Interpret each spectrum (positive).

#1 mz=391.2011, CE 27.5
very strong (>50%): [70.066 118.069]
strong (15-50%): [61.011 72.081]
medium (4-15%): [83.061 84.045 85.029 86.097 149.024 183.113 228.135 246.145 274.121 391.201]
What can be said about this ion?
C16H31N4O5S+; most likely C16H30N4O5S as [M+H]+. No structure assigned. Likely class: Carboxylic acids and derivatives.
Structure candidates for C16H30N4O5S [M+H]+, most likely first: CNC(CCSC)C(=O)NC(CCC(N)=O)C(=O)NC(C(=O)O)C(C)C (in silico) (0.12); something else (0.88)
Peak formulas, by exact mass: 61.011 C2H5S+; 70.066 C4H8N+; 72.081 C4H10N+; 83.061 C4H7N2+; 84.045 C4H6NO+; 85.029 C4H5O2+; 86.097 C5H12N+; 118.069 C5H12NS+; 149.024 C8H5O3+; 183.113 C9H15N2O2+; 228.135 C10H18N3O3+ loss of C6H13NO2S; 246.145 C10H20N3O4+ loss of C6H11NOS; 274.121 C11H20N3O3S+ loss of C5H11NO2; 391.201 C16H31N4O5S+ (precursor)

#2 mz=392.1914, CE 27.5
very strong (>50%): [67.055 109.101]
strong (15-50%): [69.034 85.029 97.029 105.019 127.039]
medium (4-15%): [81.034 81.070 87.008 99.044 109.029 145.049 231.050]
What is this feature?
C17H30NO9+; most likely C17H26O9 as [M+NH4]+. No structure assigned. Likely class: Fatty Acyls.
Peak formulas, by exact mass: 67.055 C5H7+; 69.034 C4H5O+; 81.034 C5H5O+; 81.070 C6H9+; 85.029 C4H5O2+; 87.008 C3H3O3+; 97.029 C5H5O2+; 99.044 C5H7O2+; 105.019 C3H5O4+; 109.029 C6H5O2+; 109.101 C8H13+; 127.039 C6H7O3+; 145.049 C6H9O4+; 231.050 C9H11O7+ loss of C8H19NO2

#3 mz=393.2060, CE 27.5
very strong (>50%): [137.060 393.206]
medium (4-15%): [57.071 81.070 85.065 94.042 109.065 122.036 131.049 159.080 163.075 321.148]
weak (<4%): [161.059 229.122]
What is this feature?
Tentative composition C25H29O4+.
Peak formulas, by exact mass: 57.071 C4H9+; 81.070 C6H9+; 85.065 C5H9O+; 109.065 C7H9O+; 131.049 C9H7O+; 137.060 C8H9O2+; 159.080 C11H11O+; 163.075 C10H11O2+; 321.148 C21H21O3+ loss of C4H8O; 393.206 C25H29O4+ (precursor)

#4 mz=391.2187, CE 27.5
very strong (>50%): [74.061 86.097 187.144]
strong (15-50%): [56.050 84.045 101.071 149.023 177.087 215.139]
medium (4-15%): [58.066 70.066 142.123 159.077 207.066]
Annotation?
C16H31N4O7+; most likely C16H30N4O7 as [M+H]+. No structure assigned. Likely class: Polypeptides.
Peak formulas, by exact mass: 56.050 C3H6N+; 58.066 C3H8N+; 70.066 C4H8N+; 74.061 C3H8NO+; 84.045 C4H6NO+; 86.097 C5H12N+; 101.071 C4H9N2O+; 142.123 C8H16NO+; 149.023 C8H5O3+; 159.077 C6H11N2O3+; 177.087 C6H13N2O4+; 187.144 C9H19N2O2+; 207.066 C11H11O4+ loss of C5H20N4O3; 215.139 C10H19N2O3+ loss of C6H12N2O4

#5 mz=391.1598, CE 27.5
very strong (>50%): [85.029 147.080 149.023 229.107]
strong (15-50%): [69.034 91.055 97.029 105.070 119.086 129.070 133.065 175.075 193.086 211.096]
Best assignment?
C17H27O10+; most likely C17H26O10 as [M+H]+. No structure assigned.
Peak formulas, by exact mass: 69.034 C4H5O+; 85.029 C4H5O2+; 91.055 C7H7+; 97.029 C5H5O2+; 105.070 C8H9+; 119.086 C9H11+; 129.070 C10H9+; 133.065 C9H9O+; 147.080 C10H11O+; 149.023 C8H5O3+; 175.075 C11H11O2+; 193.086 C11H13O3+ loss of C6H14O7; 211.096 C11H15O4+ loss of C6H12O6; 229.107 C11H17O5+ loss of C6H10O5

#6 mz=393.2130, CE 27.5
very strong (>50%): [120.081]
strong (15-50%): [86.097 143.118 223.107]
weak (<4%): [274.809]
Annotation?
C19H29N4O5+; most likely C19H28N4O5 as [M+H]+. No structure assigned. Likely class: Polypeptides.
Peak formulas, by exact mass: 86.097 C5H12N+; 120.081 C8H10N+; 143.118 C7H15N2O+; 223.107 C11H15N2O3+ loss of C8H14N2O2

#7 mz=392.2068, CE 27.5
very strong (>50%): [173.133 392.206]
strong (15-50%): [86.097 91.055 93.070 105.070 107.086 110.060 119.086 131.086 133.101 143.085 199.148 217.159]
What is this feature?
C21H30NO6+; most likely C21H29NO6 as [M+H]+. No structure assigned.
Peak formulas, by exact mass: 86.097 C5H12N+; 91.055 C7H7+; 93.070 C7H9+; 105.070 C8H9+; 107.086 C8H11+; 110.060 C6H8NO+; 119.086 C9H11+; 131.086 C10H11+; 133.101 C10H13+; 143.085 C11H11+; 173.133 C13H17+; 199.148 C15H19+ loss of C6H11NO6; 217.159 C15H21O+ loss of C6H9NO5; 392.206 C21H30NO6+ (precursor)

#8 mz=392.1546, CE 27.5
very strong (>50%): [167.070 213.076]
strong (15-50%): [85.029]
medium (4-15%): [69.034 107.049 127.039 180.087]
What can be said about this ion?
C16H26NO10+; most likely C16H22O10 as [M+NH4]+. No structure assigned. Likely class: Organooxygen compounds.
Peak formulas, by exact mass: 69.034 C4H5O+; 85.029 C4H5O2+; 107.049 C7H7O+; 127.039 C6H7O3+; 167.070 C9H11O3+; 180.087 C6H14NO5+; 213.076 C10H13O5+ loss of C6H13NO5

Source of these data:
Source given for the study: Ginkgo biloba
Mass spectrometer: Q Exactive
Project: Reference metabolome of Ginkgo biloba, several tissues, redundant spectra removed
